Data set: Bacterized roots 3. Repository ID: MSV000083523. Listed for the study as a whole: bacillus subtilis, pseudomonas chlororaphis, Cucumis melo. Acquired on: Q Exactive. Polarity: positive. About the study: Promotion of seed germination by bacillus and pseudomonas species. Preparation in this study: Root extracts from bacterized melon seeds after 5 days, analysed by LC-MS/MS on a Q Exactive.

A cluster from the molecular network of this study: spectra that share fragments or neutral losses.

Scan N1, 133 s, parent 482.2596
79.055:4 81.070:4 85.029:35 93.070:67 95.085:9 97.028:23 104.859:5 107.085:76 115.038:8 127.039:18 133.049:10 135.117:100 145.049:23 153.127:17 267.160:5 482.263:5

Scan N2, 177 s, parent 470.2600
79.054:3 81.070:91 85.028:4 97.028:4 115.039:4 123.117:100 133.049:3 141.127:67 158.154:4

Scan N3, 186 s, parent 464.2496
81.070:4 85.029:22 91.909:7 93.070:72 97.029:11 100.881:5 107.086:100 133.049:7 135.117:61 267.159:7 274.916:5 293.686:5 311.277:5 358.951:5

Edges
N1 = N3 +H2O (18.010)
N1 = N2 +C (12.000)

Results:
N3: [M+NH4]+ of C21H34O10: CC1(C)C2CC=C(COC3OC(COC4OCC(O)(CO)C4O)C(O)C(O)C3O)C1C2, or an isomer much like it. Likely class: Prenol lipids.
N1: C21H40NO11+; most likely C21H36O11 as [M+NH4]+. No structure assigned. Likely class: Prenol lipids.
N2: Ion formula probably C20H40NO11+.
